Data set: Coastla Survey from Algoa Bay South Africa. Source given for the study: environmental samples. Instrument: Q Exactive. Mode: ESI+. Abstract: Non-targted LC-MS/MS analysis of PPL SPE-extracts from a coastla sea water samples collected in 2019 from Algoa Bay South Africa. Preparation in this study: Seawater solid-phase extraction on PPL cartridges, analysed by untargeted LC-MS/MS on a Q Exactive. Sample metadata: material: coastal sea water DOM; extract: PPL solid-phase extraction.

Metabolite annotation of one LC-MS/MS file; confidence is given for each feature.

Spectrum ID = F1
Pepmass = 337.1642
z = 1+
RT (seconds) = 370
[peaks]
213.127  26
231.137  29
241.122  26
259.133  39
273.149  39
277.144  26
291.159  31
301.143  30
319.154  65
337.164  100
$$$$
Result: Ion formula C18H25O6+; adduct and structure open.
Annotated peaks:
213.127 C15H17O+
231.137 C15H19O2+
241.122 C16H17O2+
259.133 C16H19O3+
273.149 C17H21O3+
277.144 C16H21O4+
291.159 C17H23O4+
301.143 C18H21O4+
319.154 C18H23O5+
337.164 C18H25O6+ (precursor)

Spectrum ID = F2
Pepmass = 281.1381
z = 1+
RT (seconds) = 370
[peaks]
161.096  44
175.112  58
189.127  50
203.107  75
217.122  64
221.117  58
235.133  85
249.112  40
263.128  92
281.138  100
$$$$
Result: Likely formula C15H20O5 ([M+H]+, ion C15H21O5+).
Annotated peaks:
189.127 C13H17O+
203.107 C13H15O2+
217.122 C14H17O2+
221.117 C13H17O3+
235.133 C14H19O3+
249.112 C14H17O4+
263.128 C15H19O4+
281.138 C15H21O5+ (precursor)

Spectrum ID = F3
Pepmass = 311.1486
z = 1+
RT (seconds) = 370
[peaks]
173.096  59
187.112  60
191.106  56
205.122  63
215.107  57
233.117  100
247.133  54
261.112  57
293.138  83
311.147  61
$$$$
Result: No confident match or formula.

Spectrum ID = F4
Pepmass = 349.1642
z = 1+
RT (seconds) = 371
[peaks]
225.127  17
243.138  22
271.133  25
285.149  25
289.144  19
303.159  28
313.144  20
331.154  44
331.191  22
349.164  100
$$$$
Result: Ion formula C19H25O6+; adduct and structure open.
Annotated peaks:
225.127 C16H17O+
243.138 C16H19O2+
271.133 C17H19O3+
285.149 C18H21O3+
289.144 C17H21O4+
303.159 C18H23O4+
313.144 C19H21O4+
331.154 C19H23O5+
349.164 C19H25O6+ (precursor)

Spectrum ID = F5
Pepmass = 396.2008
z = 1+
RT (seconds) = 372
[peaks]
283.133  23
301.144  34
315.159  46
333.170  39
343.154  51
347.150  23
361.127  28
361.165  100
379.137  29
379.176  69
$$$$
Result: Likely formula C20H26O7 ([M+NH4]+, ion C20H30NO7+).
Annotated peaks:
283.133 C18H19O3+
301.144 C18H21O4+
315.159 C19H23O4+
333.170 C19H25O5+
343.154 C20H23O5+
347.150 C19H23O6+
361.165 C20H25O6+
379.176 C20H27O7+

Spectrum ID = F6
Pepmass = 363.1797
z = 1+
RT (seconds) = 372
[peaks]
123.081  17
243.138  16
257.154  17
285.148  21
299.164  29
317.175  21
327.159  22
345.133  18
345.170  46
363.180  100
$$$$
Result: Ion formula C20H27O6+; adduct and structure open.
Annotated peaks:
243.138 C16H19O2+
257.154 C17H21O2+
285.148 C18H21O3+
299.164 C19H23O3+
317.175 C19H25O4+
327.159 C20H23O4+
345.170 C20H25O5+
363.180 C20H27O6+ (precursor)

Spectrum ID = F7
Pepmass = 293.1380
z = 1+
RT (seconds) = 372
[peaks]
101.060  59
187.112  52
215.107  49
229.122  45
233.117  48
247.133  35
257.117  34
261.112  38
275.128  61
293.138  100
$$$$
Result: Ion formula C16H21O5+; adduct and structure open.
Annotated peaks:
101.060 C5H9O2+
215.107 C14H15O2+
229.122 C15H17O2+
233.117 C14H17O3+
247.133 C15H19O3+
257.117 C16H17O3+
261.112 C15H17O4+
275.128 C16H19O4+
293.138 C16H21O5+ (precursor)

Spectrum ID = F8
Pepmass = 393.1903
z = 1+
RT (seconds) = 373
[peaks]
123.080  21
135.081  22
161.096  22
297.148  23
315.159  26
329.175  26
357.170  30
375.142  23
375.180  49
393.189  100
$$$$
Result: Likely formula C21H28O7 ([M+H]+, ion C21H29O7+).
Annotated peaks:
297.148 C19H21O3+
315.159 C19H23O4+
329.175 C20H25O4+
357.170 C21H25O5+
375.180 C21H27O6+
393.189 C21H29O7+ (precursor)

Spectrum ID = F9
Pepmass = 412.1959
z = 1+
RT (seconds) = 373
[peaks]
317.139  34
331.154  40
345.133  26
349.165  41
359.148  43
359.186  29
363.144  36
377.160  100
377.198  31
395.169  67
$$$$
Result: Likely formula C20H26O8 ([M+NH4]+, ion C20H30NO8+).
Annotated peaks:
317.139 C18H21O5+
331.154 C19H23O5+
345.133 C19H21O6+
349.165 C19H25O6+
363.144 C19H23O7+
377.160 C20H25O7+

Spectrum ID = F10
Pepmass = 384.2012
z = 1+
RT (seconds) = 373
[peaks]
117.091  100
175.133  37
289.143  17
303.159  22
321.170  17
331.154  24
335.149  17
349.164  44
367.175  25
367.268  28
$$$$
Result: Likely formula C19H26O7 ([M+NH4]+, ion C19H30NO7+).
Annotated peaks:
117.091 C6H13O2+
175.133 C9H19O3+
289.143 C17H21O4+
303.159 C18H23O4+
321.170 C18H25O5+
331.154 C19H23O5+
335.149 C18H23O6+
349.164 C19H25O6+
367.175 C19H27O7+

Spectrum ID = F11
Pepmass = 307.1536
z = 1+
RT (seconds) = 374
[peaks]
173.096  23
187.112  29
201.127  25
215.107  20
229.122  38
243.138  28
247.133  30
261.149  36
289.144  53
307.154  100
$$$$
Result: Ion formula C17H23O5+; adduct and structure open.
Annotated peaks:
201.127 C14H17O+
215.107 C14H15O2+
229.122 C15H17O2+
243.138 C16H19O2+
247.133 C15H19O3+
261.149 C16H21O3+
289.144 C17H21O4+
307.154 C17H23O5+ (precursor)

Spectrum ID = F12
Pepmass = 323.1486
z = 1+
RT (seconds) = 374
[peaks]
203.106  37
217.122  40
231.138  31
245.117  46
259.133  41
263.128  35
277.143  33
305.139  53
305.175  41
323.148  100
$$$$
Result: Ion formula C17H23O6+; adduct and structure open.
Annotated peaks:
203.106 C13H15O2+
217.122 C14H17O2+
231.138 C15H19O2+
245.117 C15H17O3+
259.133 C16H19O3+
263.128 C15H19O4+
277.143 C16H21O4+
305.139 C17H21O5+
323.148 C17H23O6+ (precursor)

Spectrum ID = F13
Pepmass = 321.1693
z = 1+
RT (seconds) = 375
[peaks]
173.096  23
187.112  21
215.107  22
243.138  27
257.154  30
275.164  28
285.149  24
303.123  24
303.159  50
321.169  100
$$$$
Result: Ion formula C18H25O5+; adduct and structure open.
Annotated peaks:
215.107 C14H15O2+
243.138 C16H19O2+
257.154 C17H21O2+
275.164 C17H23O3+
285.149 C18H21O3+
303.159 C18H23O4+
321.169 C18H25O5+ (precursor)

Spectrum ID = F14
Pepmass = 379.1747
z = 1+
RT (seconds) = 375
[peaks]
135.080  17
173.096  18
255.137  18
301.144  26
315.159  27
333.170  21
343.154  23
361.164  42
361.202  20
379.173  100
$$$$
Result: Ion formula C20H27O7+; adduct and structure open.
Annotated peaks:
255.137 C17H19O2+
301.144 C18H21O4+
315.159 C19H23O4+
333.170 C19H25O5+
343.154 C20H23O5+
361.164 C20H25O6+
379.173 C20H27O7+ (precursor)

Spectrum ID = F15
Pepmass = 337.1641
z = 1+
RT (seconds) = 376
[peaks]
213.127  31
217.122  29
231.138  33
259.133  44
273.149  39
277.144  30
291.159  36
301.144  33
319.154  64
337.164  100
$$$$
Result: Ion formula C18H25O6+; adduct and structure open.
Annotated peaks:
213.127 C15H17O+
217.122 C14H17O2+
231.138 C15H19O2+
259.133 C16H19O3+
273.149 C17H21O3+
277.144 C16H21O4+
291.159 C17H23O4+
301.144 C18H21O4+
319.154 C18H23O5+
337.164 C18H25O6+ (precursor)

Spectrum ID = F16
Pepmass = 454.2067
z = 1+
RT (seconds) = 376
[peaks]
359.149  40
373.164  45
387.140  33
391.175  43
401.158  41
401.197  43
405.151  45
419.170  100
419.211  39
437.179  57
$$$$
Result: Likely formula C22H28O9 ([M+NH4]+, ion C22H32NO9+).
Annotated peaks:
359.149 C20H23O6+
373.164 C21H25O6+
391.175 C21H27O7+
419.170 C22H27O8+

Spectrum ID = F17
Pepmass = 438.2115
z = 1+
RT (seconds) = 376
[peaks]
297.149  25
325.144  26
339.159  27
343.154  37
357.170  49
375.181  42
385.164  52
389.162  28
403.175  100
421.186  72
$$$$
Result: Likely formula C22H28O8 ([M+NH4]+, ion C22H32NO8+).
Annotated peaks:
297.149 C19H21O3+
325.144 C20H21O4+
339.159 C21H23O4+
343.154 C20H23O5+
357.170 C21H25O5+
375.181 C21H27O6+
385.164 C22H25O6+
403.175 C22H27O7+
421.186 C22H29O8+

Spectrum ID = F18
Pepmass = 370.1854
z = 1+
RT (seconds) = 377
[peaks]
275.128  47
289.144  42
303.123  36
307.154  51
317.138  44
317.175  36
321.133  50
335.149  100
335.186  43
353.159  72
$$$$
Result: Likely formula C18H24O7 ([M+NH4]+, ion C18H28NO7+).
Annotated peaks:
275.128 C16H19O4+
289.144 C17H21O4+
303.123 C17H19O5+
307.154 C17H23O5+
317.138 C18H21O5+
321.133 C17H21O6+
335.149 C18H23O6+
353.159 C18H25O7+

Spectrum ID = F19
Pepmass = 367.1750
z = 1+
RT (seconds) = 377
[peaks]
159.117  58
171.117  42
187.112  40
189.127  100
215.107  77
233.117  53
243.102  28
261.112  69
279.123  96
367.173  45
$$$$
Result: Ion formula C19H27O7+; adduct and structure open.
Annotated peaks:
171.117 C13H15+
189.127 C13H17O+
215.107 C14H15O2+
233.117 C14H17O3+
261.112 C15H17O4+
279.123 C15H19O5+
367.173 C19H27O7+ (precursor)

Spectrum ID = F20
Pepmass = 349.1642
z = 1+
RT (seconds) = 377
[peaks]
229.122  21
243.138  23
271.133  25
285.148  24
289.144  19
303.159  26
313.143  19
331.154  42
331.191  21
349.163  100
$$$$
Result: Ion formula C19H25O6+; adduct and structure open.
Annotated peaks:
229.122 C15H17O2+
243.138 C16H19O2+
271.133 C17H19O3+
285.148 C18H21O3+
289.144 C17H21O4+
303.159 C18H23O4+
313.143 C19H21O4+
331.154 C19H23O5+
349.163 C19H25O6+ (precursor)
